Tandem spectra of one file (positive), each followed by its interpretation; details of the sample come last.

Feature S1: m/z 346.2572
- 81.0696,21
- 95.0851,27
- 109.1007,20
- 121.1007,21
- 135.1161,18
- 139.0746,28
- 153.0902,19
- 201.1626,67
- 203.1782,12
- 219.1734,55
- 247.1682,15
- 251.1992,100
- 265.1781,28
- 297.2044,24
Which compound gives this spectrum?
Composition C18H36NO5+; not identified further. (p = 1.00). Elutes at 614 s.
Assigned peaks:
297.2044: C17H29O4+ (loss of CH7NO)
265.1781: C16H25O3+ (loss of C2H11NO2)
251.1992: C16H27O2+ (loss of C2H9NO3)
247.1682: C16H23O2+ (loss of C2H13NO3)
219.1734: C15H23O+
203.1782: C15H23+
201.1626: C15H21+
153.0902: C9H13O2+
139.0746: C8H11O2+
135.1161: C10H15+
121.1007: C9H13+
109.1007: C8H13+
95.0851: C7H11+
81.0696: C6H9+

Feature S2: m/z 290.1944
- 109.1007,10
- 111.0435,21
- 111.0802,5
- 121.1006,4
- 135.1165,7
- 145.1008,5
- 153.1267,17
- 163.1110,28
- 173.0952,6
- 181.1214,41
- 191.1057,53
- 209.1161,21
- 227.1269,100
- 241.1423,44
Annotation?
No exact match. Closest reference: 4-Oxododecanedioic acid, O=C(O)CCCCCCCC(=O)CCC(=O)O ([M+NH4]+ 262.1649), shifted by +28.0313 (+C2H4). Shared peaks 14, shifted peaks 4. Likely C14H24O5, observed as [M+NH4]+. The link is tentative. Elutes at 546 s.
Assigned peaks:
227.1269: C12H19O4+ (loss of C2H9NO)
209.1161: C12H17O3+ (loss of C2H11NO2)
191.1057: C12H15O2+ (loss of C2H13NO3)
181.1214: C11H17O2+
173.0952: C12H13O+
163.1110: C11H15O+
153.1267: C10H17O+
145.1008: C11H13+
135.1165: C10H15+
121.1006: C9H13+
111.0802: C7H11O+
111.0435: C6H7O2+
109.1007: C8H13+

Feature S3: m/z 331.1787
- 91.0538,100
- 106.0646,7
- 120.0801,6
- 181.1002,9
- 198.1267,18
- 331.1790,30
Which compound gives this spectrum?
Ion C22H23N2O+, likely [M+H]+ of C22H22N2O; structure open. (p = 0.97). Elutes at 601 s.
Assigned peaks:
331.1790: C22H23N2O+ precursor
198.1267: C14H16N+
181.1002: C14H13+
120.0801: C8H10N+
106.0646: C7H8N+
91.0538: C7H7+

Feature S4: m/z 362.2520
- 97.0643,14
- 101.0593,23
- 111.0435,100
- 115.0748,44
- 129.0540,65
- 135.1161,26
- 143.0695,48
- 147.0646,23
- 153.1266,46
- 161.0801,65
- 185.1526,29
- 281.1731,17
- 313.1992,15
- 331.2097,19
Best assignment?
Composition C18H36NO6+; not identified further. Likely class: Fatty Acyls. (p = 1.00). Elutes at 624 s.
Assigned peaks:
331.2097: C17H31O6+ (loss of CH5N)
313.1992: C17H29O5+ (loss of CH7NO)
281.1731: C16H25O4+ (loss of C2H11NO2)
185.1526: C11H21O2+
161.0801: C7H13O4+
153.1266: C10H17O+
147.0646: C6H11O4+
143.0695: C7H11O3+
135.1161: C10H15+
129.0540: C6H9O3+
115.0748: C6H11O2+
111.0435: C6H7O2+
101.0593: C5H9O2+
97.0643: C6H9O+

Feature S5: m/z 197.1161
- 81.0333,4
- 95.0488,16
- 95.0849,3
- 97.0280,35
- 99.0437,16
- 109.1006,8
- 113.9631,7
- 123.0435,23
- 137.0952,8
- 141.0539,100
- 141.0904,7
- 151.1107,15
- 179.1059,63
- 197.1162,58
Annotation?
Composition C11H17O3+; not identified further. (p = 1.00). Elutes at 594 s.
Assigned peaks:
197.1162: C11H17O3+ precursor
179.1059: C11H15O2+ (loss of H2O)
151.1107: C10H15O+ (loss of CH2O2)
141.0904: C8H13O2+ (loss of C3H4O)
141.0539: C7H9O3+ (loss of C4H8)
137.0952: C9H13O+ (loss of C2H4O2)
123.0435: C7H7O2+ (loss of C4H10O)
109.1006: C8H13+ (loss of C3H4O3)
99.0437: C5H7O2+ (loss of C6H10O)
97.0280: C5H5O2+
95.0488: C6H7O+

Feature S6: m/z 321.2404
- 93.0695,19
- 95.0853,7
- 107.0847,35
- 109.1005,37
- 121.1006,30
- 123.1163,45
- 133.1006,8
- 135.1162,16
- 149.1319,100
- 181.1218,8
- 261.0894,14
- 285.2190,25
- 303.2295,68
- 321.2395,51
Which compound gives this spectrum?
Composition C20H33O3+; not identified further. Likely class: Prenol lipids. (p = 1.00). Elutes at 614 s.
Assigned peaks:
321.2395: C20H33O3+ precursor
303.2295: C20H31O2+ (loss of H2O)
181.1218: C11H17O2+
149.1319: C11H17+
135.1162: C10H15+
133.1006: C10H13+
123.1163: C9H15+
121.1006: C9H13+
109.1005: C8H13+
107.0847: C8H11+
95.0853: C7H11+
93.0695: C7H9+

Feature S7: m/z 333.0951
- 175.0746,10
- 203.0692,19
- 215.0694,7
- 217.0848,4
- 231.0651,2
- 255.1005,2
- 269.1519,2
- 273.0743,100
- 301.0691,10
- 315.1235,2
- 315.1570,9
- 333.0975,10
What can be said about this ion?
Composition C17H17O7+; not identified further. (p = 0.95). Elutes at 429 s.
Assigned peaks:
333.0975: C17H17O7+ precursor
301.0691: C16H13O6+ (loss of CH4O)
273.0743: C15H13O5+ (loss of C2H4O2)
217.0848: C13H13O3+
215.0694: C13H11O3+
203.0692: C12H11O3+
175.0746: C11H11O2+

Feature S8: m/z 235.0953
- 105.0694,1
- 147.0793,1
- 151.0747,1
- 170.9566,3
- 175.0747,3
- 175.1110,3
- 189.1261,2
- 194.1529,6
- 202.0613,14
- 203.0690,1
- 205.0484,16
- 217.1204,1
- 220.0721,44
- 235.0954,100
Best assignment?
Composition C13H15O4+; not identified further. (p = 1.00). Elutes at 447 s.
Assigned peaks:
235.0954: C13H15O4+ precursor
220.0721: C12H12O4+•
205.0484: C11H9O4+ (loss of C2H6)
202.0613: C12H10O3+•
175.0747: C11H11O2+ (loss of C2H4O2)

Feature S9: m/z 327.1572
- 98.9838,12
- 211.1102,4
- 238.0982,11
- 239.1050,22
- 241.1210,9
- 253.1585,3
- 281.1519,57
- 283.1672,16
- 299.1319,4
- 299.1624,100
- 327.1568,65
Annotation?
Composition C20H23O4+; not identified further. (p = 1.00). Elutes at 567 s.
Assigned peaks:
327.1568: C20H23O4+ precursor
299.1624: C19H23O3+ (loss of CO)
283.1672: C19H23O2+ (loss of CO2)
281.1519: C19H21O2+ (loss of CH2O2)
241.1210: C16H17O2+ (loss of C4H6O2)
239.1050: C16H15O2+ (loss of C4H8O2)
238.0982: C16H14O2+•

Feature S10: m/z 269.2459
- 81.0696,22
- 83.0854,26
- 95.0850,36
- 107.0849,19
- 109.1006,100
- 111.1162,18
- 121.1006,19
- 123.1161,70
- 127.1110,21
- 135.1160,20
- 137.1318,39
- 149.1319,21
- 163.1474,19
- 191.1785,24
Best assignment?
Ion C17H33O2+, likely [M+H]+ of C17H32O2; structure open. (p = 0.83). Elutes at 630 s.
Assigned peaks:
191.1785: C14H23+ (loss of C3H10O2)
137.1318: C10H17+
135.1160: C10H15+
127.1110: C8H15O+
123.1161: C9H15+
121.1006: C9H13+
111.1162: C8H15+
109.1006: C8H13+
107.0849: C8H11+
95.0850: C7H11+
83.0854: C6H11+
81.0696: C6H9+

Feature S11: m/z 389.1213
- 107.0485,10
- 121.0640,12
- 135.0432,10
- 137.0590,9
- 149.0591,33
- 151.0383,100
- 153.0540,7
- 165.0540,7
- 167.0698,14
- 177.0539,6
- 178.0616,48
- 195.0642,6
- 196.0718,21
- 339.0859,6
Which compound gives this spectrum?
Ion C20H21O8+, likely [M+H]+ of C20H20O8; structure open. (p = 0.88). Elutes at 410 s.
Assigned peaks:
339.0859: C19H15O6+ (loss of CH6O2)
196.0718: C10H12O4+•
195.0642: C10H11O4+
178.0616: C10H10O3+•
177.0539: C10H9O3+
167.0698: C9H11O3+
165.0540: C9H9O3+
153.0540: C8H9O3+
151.0383: C8H7O3+
149.0591: C9H9O2+
137.0590: C8H9O2+
135.0432: C8H7O2+
121.0640: C8H9O+
107.0485: C7H7O+
Ranked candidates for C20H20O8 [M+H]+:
0.13 COc1cc(C(=O)C(CO)Oc2ccc(C=CC(=O)O)cc2OC)ccc1O (in silico)
0.87 not listed

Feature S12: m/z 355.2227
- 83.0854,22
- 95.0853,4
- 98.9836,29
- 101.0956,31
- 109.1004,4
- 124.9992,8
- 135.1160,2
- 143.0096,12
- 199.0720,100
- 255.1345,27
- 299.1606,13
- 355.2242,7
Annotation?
Ion C16H36O6P+, likely [M+H]+ of C16H35O6P; structure open. (p = 0.98). Elutes at 620 s.
Assigned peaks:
355.2242: C16H36O6P+ precursor
299.1606: C12H28O6P+ (loss of C4H8)
255.1345: C10H24O5P+
199.0720: C6H16O5P+
143.0096: C2H8O5P+
124.9992: C2H6O4P+
101.0956: C6H13O+
98.9836: H4O4P+
83.0854: C6H11+
Ranked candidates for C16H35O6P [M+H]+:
0.22 CCCCOCCOP(=O)(OCCCC)OCCOCCCC (in silico)
0.78 not listed

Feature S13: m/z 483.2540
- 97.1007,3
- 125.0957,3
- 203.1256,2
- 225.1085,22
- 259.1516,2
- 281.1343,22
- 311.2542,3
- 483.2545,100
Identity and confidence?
Ion C23H40NaO9+, likely [M+Na]+ of C23H40O9; structure open. Likely class: Glycerolipids. (p = 0.98). Elutes at 600 s.
Assigned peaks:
483.2545: C23H40NaO9+ precursor
311.2542: C17H36NaO3+
281.1343: C13H22NaO5+
225.1085: C10H18NaO4+
125.0957: C8H13O+
97.1007: C7H13+

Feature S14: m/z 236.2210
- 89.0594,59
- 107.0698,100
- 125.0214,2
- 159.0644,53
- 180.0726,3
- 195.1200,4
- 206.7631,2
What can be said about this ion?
Ion C12H30NO3+, likely [M+NH4]+ of C12H26O3; structure open. Likely class: Organooxygen compounds. (p = 0.93). Elutes at 565 s.
Assigned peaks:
107.0698: C4H11O3+
Ranked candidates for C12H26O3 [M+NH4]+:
0.42 2-(2-octoxyethoxy)ethanol, CCCCCCCCOCCOCCO
0.04 1-methoxy-3-octoxypropan-2-ol, CCCCCCCCOCC(O)COC
0.54 not listed

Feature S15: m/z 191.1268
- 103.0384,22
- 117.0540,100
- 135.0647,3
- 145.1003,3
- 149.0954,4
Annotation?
Ion C9H19O4+, likely [M+H]+ of C9H18O4; structure open. (p = 0.94). Elutes at 411 s.
Assigned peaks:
117.0540: C5H9O3+ (loss of C4H10O)
103.0384: C4H7O3+ (loss of C5H12O)

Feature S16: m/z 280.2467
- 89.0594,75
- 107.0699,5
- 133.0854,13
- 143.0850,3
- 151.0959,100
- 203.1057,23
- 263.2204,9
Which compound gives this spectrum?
Ion C14H34NO4+, likely [M+NH4]+ of C14H30O4; structure open. Likely class: Organooxygen compounds. (p = 0.99). Elutes at 567 s.
Assigned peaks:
263.2204: C14H31O4+ (loss of NH3)
151.0959: C6H15O4+
107.0699: C4H11O3+
Ranked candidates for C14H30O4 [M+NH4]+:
0.43 2-[2-(2-octoxyethoxy)ethoxy]ethanol, CCCCCCCCOCCOCCOCCO
0.57 not listed

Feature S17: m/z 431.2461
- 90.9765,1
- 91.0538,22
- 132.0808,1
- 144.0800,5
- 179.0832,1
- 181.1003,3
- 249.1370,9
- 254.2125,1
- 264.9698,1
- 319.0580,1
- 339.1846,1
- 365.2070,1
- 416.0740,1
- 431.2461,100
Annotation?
Composition C31H31N2+; not identified further. (p = 0.97). Elutes at 592 s.
Assigned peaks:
431.2461: C31H31N2+ precursor
249.1370: C17H17N2+
181.1003: C14H13+
144.0800: C10H10N+
91.0538: C7H7+

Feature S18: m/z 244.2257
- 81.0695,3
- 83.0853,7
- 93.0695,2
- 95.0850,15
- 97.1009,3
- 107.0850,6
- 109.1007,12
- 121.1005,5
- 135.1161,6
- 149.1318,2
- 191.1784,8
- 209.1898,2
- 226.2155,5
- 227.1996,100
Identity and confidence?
Ion C14H30NO2+, likely [M+NH4]+ of C14H26O2; structure open. (p = 0.91). Elutes at 597 s.
Assigned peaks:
227.1996: C14H27O2+ (loss of NH3)
226.2155: C14H28NO+ (loss of H2O)
191.1784: C14H23+ (loss of 2 H2O + NH3)
121.1005: C9H13+
109.1007: C8H13+
107.0850: C8H11+
95.0850: C7H11+
83.0853: C6H11+

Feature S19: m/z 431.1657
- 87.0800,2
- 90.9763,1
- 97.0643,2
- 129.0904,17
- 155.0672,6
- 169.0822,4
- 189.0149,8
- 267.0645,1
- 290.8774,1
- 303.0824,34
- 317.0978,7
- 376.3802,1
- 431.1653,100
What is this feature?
Ion C21H28NaO8+, likely [M+Na]+ of C21H28O8; structure open. Likely class: Carboxylic acids and derivatives. (p = 0.99). Elutes at 574 s.
Assigned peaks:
431.1653: C21H28NaO8+ precursor
317.0978: C15H18NaO6+
303.0824: C14H16NaO6+
189.0149: C8H6NaO4+
169.0822: C7H14NaO3+
155.0672: C6H12NaO3+
129.0904: C7H13O2+
97.0643: C6H9O+
87.0800: C5H11O+

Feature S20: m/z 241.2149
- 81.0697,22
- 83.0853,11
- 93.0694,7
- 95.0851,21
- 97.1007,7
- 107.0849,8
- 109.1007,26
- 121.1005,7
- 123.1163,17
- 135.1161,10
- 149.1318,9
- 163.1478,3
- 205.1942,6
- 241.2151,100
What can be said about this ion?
Ion C15H29O2+, likely [M+H]+ of C15H28O2; structure open. (p = 0.89). Elutes at 616 s.
Assigned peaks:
241.2151: C15H29O2+ precursor
205.1942: C15H25+ (loss of 2 H2O)
163.1478: C12H19+ (loss of C3H10O2)
123.1163: C9H15+
121.1005: C9H13+
109.1007: C8H13+
107.0849: C8H11+
97.1007: C7H13+
95.0851: C7H11+
93.0694: C7H9+
83.0853: C6H11+
81.0697: C6H9+

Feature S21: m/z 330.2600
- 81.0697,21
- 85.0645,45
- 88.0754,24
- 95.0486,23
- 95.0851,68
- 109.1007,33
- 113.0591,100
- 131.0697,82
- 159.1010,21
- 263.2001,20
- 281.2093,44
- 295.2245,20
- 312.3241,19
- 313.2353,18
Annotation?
Composition C16H37NNaO4+; not identified further. Another ion of the same compound would help confirm this. (p = 0.96). Elutes at 623 s.
Assigned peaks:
159.1010: C8H15O3+
131.0697: C6H11O3+
113.0591: C6H9O2+
109.1007: C8H13+
95.0851: C7H11+
95.0486: C6H7O+
88.0754: C4H10NO+
85.0645: C5H9O+
81.0697: C6H9+

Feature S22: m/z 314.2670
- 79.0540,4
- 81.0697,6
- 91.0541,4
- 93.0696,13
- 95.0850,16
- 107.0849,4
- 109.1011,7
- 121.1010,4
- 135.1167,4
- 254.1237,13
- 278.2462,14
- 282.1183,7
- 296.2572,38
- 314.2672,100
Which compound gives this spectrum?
Composition C18H36NO3+; not identified further. (p = 0.99). Elutes at 561 s.
Assigned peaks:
314.2672: C18H36NO3+ precursor
296.2572: C18H34NO2+ (loss of H2O)
278.2462: C18H32NO+ (loss of 2 H2O)
135.1167: C10H15+
121.1010: C9H13+
109.1011: C8H13+
107.0849: C8H11+
95.0850: C7H11+
93.0696: C7H9+
91.0541: C7H7+
81.0697: C6H9+
79.0540: C6H7+

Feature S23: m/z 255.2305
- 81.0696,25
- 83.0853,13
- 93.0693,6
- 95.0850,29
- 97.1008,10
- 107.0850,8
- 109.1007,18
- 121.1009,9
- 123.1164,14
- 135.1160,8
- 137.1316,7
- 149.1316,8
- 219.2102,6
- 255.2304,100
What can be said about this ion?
Composition C16H31O2+; not identified further. (p = 1.00). Elutes at 631 s.
Assigned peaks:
255.2304: C16H31O2+ precursor
219.2102: C16H27+ (loss of 2 H2O)
137.1316: C10H17+
135.1160: C10H15+
123.1164: C9H15+
121.1009: C9H13+
109.1007: C8H13+
107.0850: C8H11+
97.1008: C7H13+
95.0850: C7H11+
93.0693: C7H9+
83.0853: C6H11+
81.0696: C6H9+

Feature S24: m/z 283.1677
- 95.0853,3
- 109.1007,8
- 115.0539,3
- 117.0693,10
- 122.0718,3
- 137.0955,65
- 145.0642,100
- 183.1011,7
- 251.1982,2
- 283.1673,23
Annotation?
Ion C19H23O2+, likely [M+H]+ of C19H22O2; structure open. (p = 0.90). Elutes at 578 s.
Assigned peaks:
283.1673: C19H23O2+ precursor
145.0642: C10H9O+
137.0955: C9H13O+
117.0693: C9H9+
109.1007: C8H13+

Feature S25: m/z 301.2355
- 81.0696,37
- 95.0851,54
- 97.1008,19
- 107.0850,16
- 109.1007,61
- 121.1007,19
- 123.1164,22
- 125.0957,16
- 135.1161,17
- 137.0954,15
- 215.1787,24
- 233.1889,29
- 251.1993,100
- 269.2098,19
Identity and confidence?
Ion C17H33O4+, likely [M+H]+ of C17H32O4; structure open. Likely class: Fatty Acyls. (p = 0.96). Elutes at 577 s.
Assigned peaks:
269.2098: C16H29O3+ (loss of CH4O)
251.1993: C16H27O2+ (loss of CH6O2)
233.1889: C16H25O+ (loss of CH8O3)
215.1787: C16H23+ (loss of CH10O4)
137.0954: C9H13O+
135.1161: C10H15+
125.0957: C8H13O+
123.1164: C9H15+
121.1007: C9H13+
109.1007: C8H13+
107.0850: C8H11+
97.1008: C7H13+
95.0851: C7H11+
81.0696: C6H9+
Ranked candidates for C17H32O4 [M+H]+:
0.49 methyl 16-hydroxy-9-oxohexadecanoate, COC(=O)CCCCCCCC(=O)CCCCCCCO
0.05 methyl 16-hydroxy-8-oxohexadecanoate, COC(=O)CCCCCCC(=O)CCCCCCCCO
0.46 not listed

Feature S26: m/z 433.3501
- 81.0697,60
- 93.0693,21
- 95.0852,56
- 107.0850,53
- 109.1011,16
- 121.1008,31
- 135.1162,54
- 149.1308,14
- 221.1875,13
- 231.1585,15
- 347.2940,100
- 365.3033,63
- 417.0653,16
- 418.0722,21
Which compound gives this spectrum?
Best ion formula, uncertain: C24H49O6+. (p = 0.85). Elutes at 595 s.
Assigned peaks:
365.3033: C23H41O3+ (loss of CH8O3)
347.2940: C23H39O2+ (loss of CH10O4)
231.1585: C12H23O4+
149.1308: C11H17+
135.1162: C10H15+
121.1008: C9H13+
109.1011: C8H13+
107.0850: C8H11+
95.0852: C7H11+
93.0693: C7H9+
81.0697: C6H9+
Ranked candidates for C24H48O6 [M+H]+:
0.05 3-(2,3-Dihydroxypropoxy)-2-hydroxypropyl stearate, CCCCCCCCCCCCCCCCCC(=O)OCC(O)COCC(O)CO
0.04 Tetrasclerol F, CCCCCCCCCC(O)C(O)CCC(O)C(O)CCCCCCCCC(=O)O
0.04 2,2-bis(2,3-dihydroxypropyl)-16-methylheptadecanoic acid, CC(C)CCCCCCCCCCCCCC(CC(O)CO)(CC(O)CO)C(=O)O
0.87 not listed

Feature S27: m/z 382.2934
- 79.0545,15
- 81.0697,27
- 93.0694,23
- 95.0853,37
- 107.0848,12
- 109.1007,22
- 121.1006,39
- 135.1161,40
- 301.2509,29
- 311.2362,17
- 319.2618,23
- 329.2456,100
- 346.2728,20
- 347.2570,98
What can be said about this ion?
Composition C22H40NO4+; not identified further. (p = 0.96). Elutes at 587 s.
Assigned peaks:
347.2570: C22H35O3+ (loss of H2O + NH3)
346.2728: C22H36NO2+ (loss of 2 H2O)
329.2456: C22H33O2+ (loss of 2 H2O + NH3)
319.2618: C21H35O2+ (loss of CH5NO2)
311.2362: C22H31O+ (loss of H9NO3)
301.2509: C21H33O+ (loss of CH7NO3)
135.1161: C10H15+
121.1006: C9H13+
109.1007: C8H13+
107.0848: C8H11+
95.0853: C7H11+
93.0694: C7H9+
81.0697: C6H9+
79.0545: C6H7+

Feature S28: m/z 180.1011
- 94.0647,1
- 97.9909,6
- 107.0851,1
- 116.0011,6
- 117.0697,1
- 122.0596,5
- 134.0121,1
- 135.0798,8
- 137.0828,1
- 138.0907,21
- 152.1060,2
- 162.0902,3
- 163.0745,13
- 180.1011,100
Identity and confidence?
Ion C10H14NO2+, likely [M+H]+ of C10H13NO2; structure open. (p = 0.85). Elutes at 381 s.
Assigned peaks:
180.1011: C10H14NO2+ precursor
163.0745: C10H11O2+ (loss of NH3)
162.0902: C10H12NO+ (loss of H2O)
152.1060: C9H14NO+ (loss of CO)
138.0907: C8H12NO+ (loss of C2H2O)
135.0798: C9H11O+ (loss of CH3NO)
122.0596: C7H8NO+ (loss of C3H6O)

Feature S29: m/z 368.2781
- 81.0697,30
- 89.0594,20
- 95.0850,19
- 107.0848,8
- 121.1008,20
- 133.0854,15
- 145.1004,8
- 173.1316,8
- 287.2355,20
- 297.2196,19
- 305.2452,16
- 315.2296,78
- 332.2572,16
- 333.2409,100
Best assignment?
Composition C21H38NO4+; not identified further. (p = 1.00). Elutes at 570 s.
Assigned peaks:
333.2409: C21H33O3+ (loss of H2O + NH3)
332.2572: C21H34NO2+ (loss of 2 H2O)
315.2296: C21H31O2+ (loss of 2 H2O + NH3)
305.2452: C20H33O2+ (loss of CH5NO2)
297.2196: C21H29O+ (loss of H9NO3)
287.2355: C20H31O+ (loss of CH7NO3)
173.1316: C13H17+
145.1004: C11H13+
121.1008: C9H13+
107.0848: C8H11+
95.0850: C7H11+
81.0697: C6H9+

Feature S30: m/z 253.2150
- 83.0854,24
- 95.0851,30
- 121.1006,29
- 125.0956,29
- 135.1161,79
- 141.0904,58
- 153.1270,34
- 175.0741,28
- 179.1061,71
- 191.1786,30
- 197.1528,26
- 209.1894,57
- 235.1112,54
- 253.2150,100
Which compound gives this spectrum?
Composition C16H29O2+; not identified further. (p = 0.98). Elutes at 578 s.
Assigned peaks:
253.2150: C16H29O2+ precursor
209.1894: C14H25O+ (loss of C2H4O)
197.1528: C12H21O2+ (loss of C4H8)
191.1786: C14H23+ (loss of C2H6O2)
153.1270: C10H17O+
141.0904: C8H13O2+
135.1161: C10H15+
125.0956: C8H13O+
121.1006: C9H13+
95.0851: C7H11+
83.0854: C6H11+

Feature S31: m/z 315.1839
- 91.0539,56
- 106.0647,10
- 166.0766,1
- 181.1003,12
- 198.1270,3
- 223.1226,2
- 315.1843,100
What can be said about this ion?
Composition C22H23N2+; not identified further. Likely class: Benzene and substituted derivatives. (p = 1.00). Elutes at 480 s.
Assigned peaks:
315.1843: C22H23N2+ precursor
198.1270: C14H16N+
181.1003: C14H13+
106.0647: C7H8N+
91.0539: C7H7+

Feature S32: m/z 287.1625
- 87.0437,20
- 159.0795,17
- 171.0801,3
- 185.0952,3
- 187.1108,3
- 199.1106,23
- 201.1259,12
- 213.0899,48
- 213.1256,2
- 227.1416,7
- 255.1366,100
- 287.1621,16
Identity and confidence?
Composition C18H23O3+; not identified further. (p = 0.99). Elutes at 606 s.
Assigned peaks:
287.1621: C18H23O3+ precursor
255.1366: C17H19O2+ (loss of CH4O)
227.1416: C16H19O+ (loss of C2H4O2)
213.0899: C14H13O2+ (loss of C4H10O)
201.1259: C14H17O+ (loss of C4H6O2)
199.1106: C14H15O+ (loss of C4H8O2)
159.0795: C11H11O+
87.0437: C4H7O2+

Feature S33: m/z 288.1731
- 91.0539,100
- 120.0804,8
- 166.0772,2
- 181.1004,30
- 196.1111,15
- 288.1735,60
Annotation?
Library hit: Tribenzylamine; C21H21N; [M+H]+; c1ccc(CN(Cc2ccccc2)Cc2ccccc2)cc1. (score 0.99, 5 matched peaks). Elutes at 468 s.
Assigned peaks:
288.1735: C21H22N+ precursor
196.1111: C14H14N+ (loss of C7H8)
181.1004: C14H13+
120.0804: C8H10N+
91.0539: C7H7+ benzyl/tropylium

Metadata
Source given for the study: environmental samples
MS platform: Q Exactive
Material: soil dissolved organic matter
Extract: solid phase extraction (PPL), methanol
Method: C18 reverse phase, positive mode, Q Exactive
Data set: Soil DOM
MassIVE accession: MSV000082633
